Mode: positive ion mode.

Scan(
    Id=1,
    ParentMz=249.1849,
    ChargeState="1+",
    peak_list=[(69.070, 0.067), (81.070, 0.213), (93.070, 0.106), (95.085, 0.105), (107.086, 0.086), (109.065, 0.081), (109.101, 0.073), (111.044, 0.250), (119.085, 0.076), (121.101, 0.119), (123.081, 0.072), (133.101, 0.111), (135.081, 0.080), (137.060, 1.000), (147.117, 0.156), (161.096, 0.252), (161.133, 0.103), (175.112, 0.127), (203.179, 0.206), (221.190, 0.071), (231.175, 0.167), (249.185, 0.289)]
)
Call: Ion formula C16H25O2+; adduct and structure open. Observed at 5.0 min.
Assigned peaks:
  249.185 precursor
  231.175 C16H23O+ (loss of H2O)
  221.190 C15H25O+ (loss of CO)
  203.179 C15H23+ (loss of CH2O2)
  175.112 C12H15O+ (loss of C4H10O)
  161.133 C12H17+ (loss of C4H8O2)
  161.096 C11H13O+ (loss of C5H12O)
  147.117 C11H15+
  137.060 C8H9O2+
  135.081 C9H11O+
  133.101 C10H13+
  123.081 C8H11O+
  121.101 C9H13+
  119.085 C9H11+
  111.044 C6H7O2+
  109.101 C8H13+
  109.065 C7H9O+
  107.086 C8H11+
  95.085 C7H11+
  93.070 C7H9+
  81.070 C6H9+
  69.070 C5H9+

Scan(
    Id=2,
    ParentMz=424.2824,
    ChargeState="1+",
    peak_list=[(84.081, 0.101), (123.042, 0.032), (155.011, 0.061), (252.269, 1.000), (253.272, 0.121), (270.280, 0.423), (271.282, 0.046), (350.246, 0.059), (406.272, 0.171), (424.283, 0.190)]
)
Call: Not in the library, but it fragments like LPE O-16:1 offset by -14.0157 = -CH2. Formula C20H42NO6P, [M+H]+. Suggests one CH2 fewer (demethylated form or lower homolog). Treat the relationship as a lead only. Observed at 6.0 min.
Assigned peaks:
  424.283 precursor
  406.272 C20H41NO5P+ (loss of H2O)
  350.246 C17H37NO4P+ (loss of C3H6O2)
  270.280 C17H36NO+
  252.269 C17H34N+
  155.011 C3H8O5P+
  84.081 C5H10N+

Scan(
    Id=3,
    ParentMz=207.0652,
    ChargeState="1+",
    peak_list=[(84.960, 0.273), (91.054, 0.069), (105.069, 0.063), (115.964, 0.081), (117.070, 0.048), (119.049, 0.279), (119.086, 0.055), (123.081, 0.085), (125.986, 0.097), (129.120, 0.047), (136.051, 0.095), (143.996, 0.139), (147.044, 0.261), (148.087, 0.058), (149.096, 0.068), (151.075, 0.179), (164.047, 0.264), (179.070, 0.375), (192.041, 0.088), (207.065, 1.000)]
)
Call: Likely formula C11H10O4 ([M+H]+, ion C11H11O4+). Observed at 5.2 min.
Assigned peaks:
  207.065 precursor
  192.041 C10H8O4+•
  179.070 C10H11O3+ (loss of CO)
  164.047 C9H8O3+•
  151.075 C9H11O2+ (loss of C2O2)
  147.044 C9H7O2+ (loss of C2H4O2)
  136.051 C8H8O2+•
  123.081 C8H11O+ (loss of C3O3)
  119.086 C9H11+ (loss of C2O4)
  119.049 C8H7O+ (loss of C3H4O3)
  117.070 C9H9+ (loss of C2H2O4)
  105.069 C8H9+
  91.054 C7H7+

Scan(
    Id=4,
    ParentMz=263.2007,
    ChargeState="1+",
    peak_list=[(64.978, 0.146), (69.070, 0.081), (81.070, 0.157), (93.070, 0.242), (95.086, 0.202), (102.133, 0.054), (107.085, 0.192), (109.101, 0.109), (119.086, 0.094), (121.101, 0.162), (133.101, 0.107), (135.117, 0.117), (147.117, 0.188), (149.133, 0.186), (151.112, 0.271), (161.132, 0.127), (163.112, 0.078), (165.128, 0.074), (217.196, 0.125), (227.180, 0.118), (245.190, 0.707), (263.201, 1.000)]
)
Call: Ion formula C17H27O2+; adduct and structure open. Observed at 4.6 min.
Assigned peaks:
  263.201 precursor
  245.190 C17H25O+ (loss of H2O)
  227.180 C17H23+ (loss of 2 H2O)
  217.196 C16H25+ (loss of CH2O2)
  165.128 C11H17O+ (loss of C6H10O)
  163.112 C11H15O+
  161.132 C12H17+
  151.112 C10H15O+
  149.133 C11H17+
  147.117 C11H15+
  135.117 C10H15+
  133.101 C10H13+
  121.101 C9H13+
  119.086 C9H11+
  109.101 C8H13+
  107.085 C8H11+
  95.086 C7H11+
  93.070 C7H9+
  81.070 C6H9+
  69.070 C5H9+

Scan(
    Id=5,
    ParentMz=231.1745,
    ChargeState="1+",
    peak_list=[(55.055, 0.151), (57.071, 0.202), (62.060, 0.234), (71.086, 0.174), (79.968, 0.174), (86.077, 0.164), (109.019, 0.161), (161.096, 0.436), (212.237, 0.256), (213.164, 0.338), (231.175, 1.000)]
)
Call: Ion formula C16H23O+; adduct and structure open. Observed at 5.0 min.
Assigned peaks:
  231.175 precursor
  213.164 C16H21+ (loss of H2O)
  161.096 C11H13O+ (loss of C5H10)
  71.086 C5H11+
  57.071 C4H9+
  55.055 C4H7+

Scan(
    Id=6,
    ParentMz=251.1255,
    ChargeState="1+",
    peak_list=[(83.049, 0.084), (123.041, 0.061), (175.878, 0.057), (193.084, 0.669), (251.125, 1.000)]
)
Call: Ion formula C12H20NaO4+; adduct and structure open. Observed at 6.1 min.
Assigned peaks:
  251.125 precursor
  193.084 C9H14NaO3+ (loss of C3H6O)
  123.041 C5H8NaO2+
  83.049 C5H7O+

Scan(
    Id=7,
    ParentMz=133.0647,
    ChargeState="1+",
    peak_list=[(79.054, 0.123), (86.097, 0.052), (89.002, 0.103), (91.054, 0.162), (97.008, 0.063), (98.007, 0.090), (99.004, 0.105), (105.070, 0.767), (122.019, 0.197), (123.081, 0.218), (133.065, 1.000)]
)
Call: Ion formula C9H9O+; adduct and structure open. Observed at 4.8 min.
Assigned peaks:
  133.065 precursor
  105.070 C8H9+ (loss of CO)
  91.054 C7H7+ (loss of C2H2O)
  79.054 C6H7+ (loss of C3H2O)

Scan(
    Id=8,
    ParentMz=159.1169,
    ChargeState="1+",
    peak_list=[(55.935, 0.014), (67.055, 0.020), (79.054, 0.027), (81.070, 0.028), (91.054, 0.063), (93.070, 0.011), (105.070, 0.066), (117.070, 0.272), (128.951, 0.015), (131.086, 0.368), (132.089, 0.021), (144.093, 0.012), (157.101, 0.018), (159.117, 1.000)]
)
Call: Ion formula C12H15+; adduct and structure open. Observed at 4.5 min.
Assigned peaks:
  159.117 precursor
  131.086 C10H11+ (loss of C2H4)
  117.070 C9H9+ (loss of C3H6)
  105.070 C8H9+ (loss of C4H6)
  91.054 C7H7+ (loss of C5H8)
  81.070 C6H9+ (loss of C6H6)
  79.054 C6H7+ (loss of C6H8)
  67.055 C5H7+ (loss of C7H8)

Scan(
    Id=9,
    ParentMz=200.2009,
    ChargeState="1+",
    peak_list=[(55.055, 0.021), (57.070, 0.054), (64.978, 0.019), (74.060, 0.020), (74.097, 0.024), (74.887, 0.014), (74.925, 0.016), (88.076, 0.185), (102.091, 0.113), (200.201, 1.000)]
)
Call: Likely formula C12H25NO ([M+H]+, ion C12H26NO+). Observed at 5.9 min.
Assigned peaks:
  200.201 precursor
  102.091 C5H12NO+ (loss of C7H14)
  88.076 C4H10NO+
  74.097 C4H12N+
  74.060 C3H8NO+
  57.070 C4H9+
  55.055 C4H7+
Structure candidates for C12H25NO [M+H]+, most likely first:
  Dodecanamide, CCCCCCCCCCCC(N)=O, p=27%
  4-octylmorpholine, CCCCCCCCN1CCOCC1, p=6%
  not listed, p=67%

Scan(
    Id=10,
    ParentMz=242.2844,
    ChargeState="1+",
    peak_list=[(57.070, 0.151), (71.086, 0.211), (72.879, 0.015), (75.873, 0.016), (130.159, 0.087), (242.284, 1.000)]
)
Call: Ion formula C16H36N+; adduct and structure open. Likely class: Organonitrogen compounds. Observed at 5.4 min.
Assigned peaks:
  242.284 precursor
  130.159 C8H20N+
  71.086 C5H11+
  57.070 C4H9+

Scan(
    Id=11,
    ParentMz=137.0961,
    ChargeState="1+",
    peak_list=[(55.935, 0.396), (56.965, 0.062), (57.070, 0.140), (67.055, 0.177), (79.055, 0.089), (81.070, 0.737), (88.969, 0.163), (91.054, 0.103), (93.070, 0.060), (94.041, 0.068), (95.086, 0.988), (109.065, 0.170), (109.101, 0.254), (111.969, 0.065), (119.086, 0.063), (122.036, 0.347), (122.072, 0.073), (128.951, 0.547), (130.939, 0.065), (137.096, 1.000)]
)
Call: Ion formula C9H13O+; adduct and structure open. Observed at 4.7 min.
Assigned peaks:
  137.096 precursor
  119.086 C9H11+ (loss of H2O)
  109.101 C8H13+ (loss of CO)
  109.065 C7H9O+ (loss of C2H4)
  95.086 C7H11+ (loss of C2H2O)
  93.070 C7H9+ (loss of C2H4O)
  91.054 C7H7+ (loss of C2H6O)
  81.070 C6H9+ (loss of C3H4O)
  79.055 C6H7+ (loss of C3H6O)
  67.055 C5H7+ (loss of C4H6O)
  57.070 C4H9+ (loss of C5H4O)

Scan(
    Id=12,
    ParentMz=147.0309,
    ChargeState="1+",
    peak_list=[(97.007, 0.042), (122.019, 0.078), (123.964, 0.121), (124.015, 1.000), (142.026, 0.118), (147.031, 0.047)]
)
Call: Not annotated. Observed at 5.2 min.

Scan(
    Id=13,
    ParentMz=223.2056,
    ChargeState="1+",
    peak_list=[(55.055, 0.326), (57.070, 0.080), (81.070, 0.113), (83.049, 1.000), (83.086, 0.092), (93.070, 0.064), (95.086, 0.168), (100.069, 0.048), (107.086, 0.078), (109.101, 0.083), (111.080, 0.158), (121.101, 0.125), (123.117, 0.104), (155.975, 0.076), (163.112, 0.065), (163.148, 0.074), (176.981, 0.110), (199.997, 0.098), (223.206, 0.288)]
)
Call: Ion formula C15H27O+; adduct and structure open. Observed at 5.2 min.
Assigned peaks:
  223.206 precursor
  163.148 C12H19+ (loss of C3H8O)
  123.117 C9H15+
  121.101 C9H13+
  111.080 C7H11O+
  109.101 C8H13+
  107.086 C8H11+
  95.086 C7H11+
  93.070 C7H9+
  83.086 C6H11+
  83.049 C5H7O+
  81.070 C6H9+
  57.070 C4H9+
  55.055 C4H7+

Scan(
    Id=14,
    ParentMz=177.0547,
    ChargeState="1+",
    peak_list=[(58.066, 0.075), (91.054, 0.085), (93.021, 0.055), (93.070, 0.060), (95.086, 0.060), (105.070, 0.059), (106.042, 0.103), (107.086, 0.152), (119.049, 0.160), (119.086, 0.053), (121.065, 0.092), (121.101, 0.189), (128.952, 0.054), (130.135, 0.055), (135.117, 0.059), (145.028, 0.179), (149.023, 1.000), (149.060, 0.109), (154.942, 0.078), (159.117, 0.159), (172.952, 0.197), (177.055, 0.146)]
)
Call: Ion formula C10H9O3+; adduct and structure open. Observed at 4.9 min.
Assigned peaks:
  177.055 precursor
  149.060 C9H9O2+ (loss of CO)
  149.023 C8H5O3+ (loss of C2H4)
  145.028 C9H5O2+ (loss of CH4O)
  121.065 C8H9O+ (loss of C2O2)
  119.049 C8H7O+ (loss of C2H2O2)
  106.042 C7H6O+•
  105.070 C8H9+ (loss of C2O3)
  93.070 C7H9+ (loss of C3O3)
  91.054 C7H7+ (loss of C3H2O3)
Structure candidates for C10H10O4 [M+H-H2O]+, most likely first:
  Monoethyl phthalate, CCOC(=O)c1ccccc1C(=O)O, p=18%
  not listed, p=82%

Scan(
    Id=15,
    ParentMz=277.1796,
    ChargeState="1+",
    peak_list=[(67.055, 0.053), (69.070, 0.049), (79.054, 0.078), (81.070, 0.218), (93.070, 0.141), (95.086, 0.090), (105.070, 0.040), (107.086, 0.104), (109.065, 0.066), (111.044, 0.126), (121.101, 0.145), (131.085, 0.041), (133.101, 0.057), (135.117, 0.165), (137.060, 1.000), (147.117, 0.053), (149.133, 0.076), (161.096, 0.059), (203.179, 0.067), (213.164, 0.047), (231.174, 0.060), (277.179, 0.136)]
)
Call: Ion formula C17H25O3+; adduct and structure open. Observed at 5.9 min.
Assigned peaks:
  277.179 precursor
  231.174 C16H23O+ (loss of CH2O2)
  213.164 C16H21+ (loss of CH2O2 + H2O)
  203.179 C15H23+ (loss of C2H2O3)
  161.096 C11H13O+
  149.133 C11H17+
  147.117 C11H15+
  137.060 C8H9O2+
  135.117 C10H15+
  133.101 C10H13+
  131.085 C10H11+
  121.101 C9H13+
  111.044 C6H7O2+
  109.065 C7H9O+
  107.086 C8H11+
  95.086 C7H11+
  93.070 C7H9+
  81.070 C6H9+
  79.054 C6H7+
  69.070 C5H9+
  67.055 C5H7+

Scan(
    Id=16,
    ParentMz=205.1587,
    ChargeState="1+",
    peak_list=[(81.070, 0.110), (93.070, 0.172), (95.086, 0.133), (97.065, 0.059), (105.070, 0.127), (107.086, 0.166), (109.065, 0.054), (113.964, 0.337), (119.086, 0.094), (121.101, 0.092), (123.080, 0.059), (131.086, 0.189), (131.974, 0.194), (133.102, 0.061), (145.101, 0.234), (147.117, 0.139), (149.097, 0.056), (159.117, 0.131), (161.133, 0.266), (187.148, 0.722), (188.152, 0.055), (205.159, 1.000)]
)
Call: Ion formula C14H21O+; adduct and structure open. Observed at 5.1 min.
Assigned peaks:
  205.159 precursor
  187.148 C14H19+ (loss of H2O)
  161.133 C12H17+ (loss of C2H4O)
  159.117 C12H15+ (loss of C2H6O)
  149.097 C10H13O+ (loss of C4H8)
  147.117 C11H15+ (loss of C3H6O)
  145.101 C11H13+ (loss of C3H8O)
  133.102 C10H13+ (loss of C4H8O)
  131.086 C10H11+ (loss of C4H10O)
  123.080 C8H11O+ (loss of C6H10)
  121.101 C9H13+ (loss of C5H8O)
  119.086 C9H11+ (loss of C5H10O)
  109.065 C7H9O+ (loss of C7H12)
  107.086 C8H11+ (loss of C6H10O)
  105.070 C8H9+
  97.065 C6H9O+
  95.086 C7H11+
  93.070 C7H9+
  81.070 C6H9+

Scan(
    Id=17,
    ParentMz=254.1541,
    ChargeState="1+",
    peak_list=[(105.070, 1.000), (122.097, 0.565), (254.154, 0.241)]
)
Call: Likely formula C17H19NO ([M+H]+, ion C17H20NO+). Likely class: Fatty Acyls. Observed at 5.0 min.
Assigned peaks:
  254.154 precursor
  122.097 C8H12N+
  105.070 C8H9+

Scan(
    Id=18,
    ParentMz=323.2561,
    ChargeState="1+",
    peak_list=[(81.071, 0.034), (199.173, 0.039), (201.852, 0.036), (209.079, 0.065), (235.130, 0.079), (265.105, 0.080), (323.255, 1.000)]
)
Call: Unknown. Observed at 5.1 min.

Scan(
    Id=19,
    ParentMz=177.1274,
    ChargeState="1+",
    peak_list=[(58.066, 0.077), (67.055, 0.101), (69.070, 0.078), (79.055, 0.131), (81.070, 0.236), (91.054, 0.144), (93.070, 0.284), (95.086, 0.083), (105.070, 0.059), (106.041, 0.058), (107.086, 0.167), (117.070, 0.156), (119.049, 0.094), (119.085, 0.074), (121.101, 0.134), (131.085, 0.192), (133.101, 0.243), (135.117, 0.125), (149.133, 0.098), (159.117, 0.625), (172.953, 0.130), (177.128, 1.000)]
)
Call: Ion formula C12H17O+; adduct and structure open. Observed at 5.4 min.
Assigned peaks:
  177.128 precursor
  159.117 C12H15+ (loss of H2O)
  149.133 C11H17+ (loss of CO)
  135.117 C10H15+ (loss of C2H2O)
  133.101 C10H13+ (loss of C2H4O)
  131.085 C10H11+ (loss of C2H6O)
  121.101 C9H13+ (loss of C3H4O)
  119.085 C9H11+ (loss of C3H6O)
  119.049 C8H7O+ (loss of C4H10)
  117.070 C9H9+ (loss of C3H8O)
  107.086 C8H11+ (loss of C4H6O)
  105.070 C8H9+ (loss of C4H8O)
  95.086 C7H11+ (loss of C5H6O)
  93.070 C7H9+ (loss of C5H8O)
  91.054 C7H7+ (loss of C5H10O)
  81.070 C6H9+ (loss of C6H8O)
  79.055 C6H7+ (loss of C6H10O)
  69.070 C5H9+
  67.055 C5H7+

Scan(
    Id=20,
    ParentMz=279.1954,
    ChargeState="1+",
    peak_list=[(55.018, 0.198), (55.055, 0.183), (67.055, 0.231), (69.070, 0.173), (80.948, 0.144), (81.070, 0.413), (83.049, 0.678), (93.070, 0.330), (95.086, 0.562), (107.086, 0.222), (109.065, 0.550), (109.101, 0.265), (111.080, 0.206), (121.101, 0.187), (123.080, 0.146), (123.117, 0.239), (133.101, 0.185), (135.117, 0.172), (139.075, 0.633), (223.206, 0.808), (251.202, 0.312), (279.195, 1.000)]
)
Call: Ion formula C17H27O3+; adduct and structure open. Observed at 5.2 min.
Assigned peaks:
  279.195 precursor
  223.206 C15H27O+ (loss of C2O2)
  139.075 C8H11O2+
  135.117 C10H15+
  133.101 C10H13+
  123.117 C9H15+
  123.080 C8H11O+
  121.101 C9H13+
  111.080 C7H11O+
  109.101 C8H13+
  109.065 C7H9O+
  107.086 C8H11+
  95.086 C7H11+
  93.070 C7H9+
  83.049 C5H7O+
  81.070 C6H9+
  69.070 C5H9+
  67.055 C5H7+
  55.055 C4H7+
  55.018 C3H3O+

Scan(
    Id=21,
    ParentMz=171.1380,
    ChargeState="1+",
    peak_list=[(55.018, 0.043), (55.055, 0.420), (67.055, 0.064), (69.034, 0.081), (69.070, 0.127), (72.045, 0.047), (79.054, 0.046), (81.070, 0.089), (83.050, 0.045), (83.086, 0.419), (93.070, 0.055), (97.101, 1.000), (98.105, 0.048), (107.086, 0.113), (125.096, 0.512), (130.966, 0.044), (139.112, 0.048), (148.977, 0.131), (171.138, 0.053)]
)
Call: Ion formula C10H19O2+; adduct and structure open. Observed at 4.5 min.
Assigned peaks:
  171.138 precursor
  139.112 C9H15O+ (loss of CH4O)
  125.096 C8H13O+ (loss of C2H6O)
  107.086 C8H11+ (loss of C2H8O2)
  97.101 C7H13+ (loss of C3H6O2)
  93.070 C7H9+ (loss of C3H10O2)
  83.086 C6H11+ (loss of C4H8O2)
  83.050 C5H7O+ (loss of C5H12O)
  81.070 C6H9+ (loss of C4H10O2)
  79.054 C6H7+ (loss of C4H12O2)
  69.070 C5H9+
  69.034 C4H5O+
  67.055 C5H7+
  55.055 C4H7+
  55.018 C3H3O+

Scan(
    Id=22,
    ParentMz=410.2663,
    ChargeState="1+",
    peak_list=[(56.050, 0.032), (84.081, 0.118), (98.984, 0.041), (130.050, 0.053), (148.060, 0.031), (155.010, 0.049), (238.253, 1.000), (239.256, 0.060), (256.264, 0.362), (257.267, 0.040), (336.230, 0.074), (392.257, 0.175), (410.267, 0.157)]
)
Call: Lipid LPE O-14:1 (C19H40NO6P, [M+H]+); chains and positions are not fixed. Observed at 5.7 min.
Assigned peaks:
  410.267 precursor
  392.257 C19H39NO5P+ (loss of H2O)
  336.230 C16H35NO4P+ (loss of C3H6O2)
  256.264 C16H34NO+
  238.253 C16H32N+
  155.010 C3H8O5P+
  130.050 C5H8NO3+
  98.984 H4O4P+
  84.081 C5H10N+

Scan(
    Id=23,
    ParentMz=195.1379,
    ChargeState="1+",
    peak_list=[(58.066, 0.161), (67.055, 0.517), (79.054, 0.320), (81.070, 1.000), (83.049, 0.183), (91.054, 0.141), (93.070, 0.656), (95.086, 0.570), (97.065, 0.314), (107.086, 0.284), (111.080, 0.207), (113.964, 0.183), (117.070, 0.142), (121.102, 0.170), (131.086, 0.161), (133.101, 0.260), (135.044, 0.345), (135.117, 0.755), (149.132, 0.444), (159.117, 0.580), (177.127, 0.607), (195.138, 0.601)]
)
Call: Ion formula C12H19O2+; adduct and structure open. Observed at 4.5 min.
Assigned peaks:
  195.138 precursor
  177.127 C12H17O+ (loss of H2O)
  159.117 C12H15+ (loss of 2 H2O)
  149.132 C11H17+ (loss of CH2O2)
  135.117 C10H15+ (loss of C2H4O2)
  133.101 C10H13+ (loss of C2H6O2)
  131.086 C10H11+ (loss of C2H8O2)
  121.102 C9H13+ (loss of C3H6O2)
  117.070 C9H9+ (loss of C3H10O2)
  111.080 C7H11O+ (loss of C5H8O)
  107.086 C8H11+ (loss of C4H8O2)
  97.065 C6H9O+ (loss of C6H10O)
  95.086 C7H11+
  93.070 C7H9+
  91.054 C7H7+
  83.049 C5H7O+
  81.070 C6H9+
  79.054 C6H7+
  67.055 C5H7+

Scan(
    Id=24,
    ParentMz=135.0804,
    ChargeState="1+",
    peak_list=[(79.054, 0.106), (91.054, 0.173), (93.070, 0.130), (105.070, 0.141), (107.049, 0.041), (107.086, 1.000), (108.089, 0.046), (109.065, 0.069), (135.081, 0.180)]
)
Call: Ion formula C9H11O+; adduct and structure open. Likely class: Benzene and substituted derivatives. Observed at 5.5 min.
Assigned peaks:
  135.081 precursor
  109.065 C7H9O+ (loss of C2H2)
  107.086 C8H11+ (loss of CO)
  107.049 C7H7O+ (loss of C2H4)
  105.070 C8H9+ (loss of CH2O)
  93.070 C7H9+ (loss of C2H2O)
  91.054 C7H7+ (loss of C2H4O)
  79.054 C6H7+ (loss of C3H4O)

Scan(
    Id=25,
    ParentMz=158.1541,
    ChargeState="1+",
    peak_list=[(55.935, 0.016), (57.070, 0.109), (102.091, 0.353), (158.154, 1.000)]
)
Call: Likely formula C9H19NO ([M+H]+, ion C9H20NO+). Observed at 4.6 min.
Assigned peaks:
  158.154 precursor
  102.091 C5H12NO+ (loss of C4H8)
  57.070 C4H9+

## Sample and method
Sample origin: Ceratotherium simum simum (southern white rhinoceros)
Mass spectrometer: Q Exactive
Study design: Fecal extracts from rhinoceroses were profiled by untargeted LC-MS/MS. Samples come from two sites (a US zoo and a population) and span several collection dates, with blanks, QC and standards included.
Method: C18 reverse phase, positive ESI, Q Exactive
Material: feces
Sex: female
Setting: zoo
Health: healthy
Extract: methanol-water (1:1)
Latitude and longitude as deposited: 32.88 N, 117.23 W
Dataset: SD Zoo - Rhino fecal samples 2019
Tags: Rhino, fecal
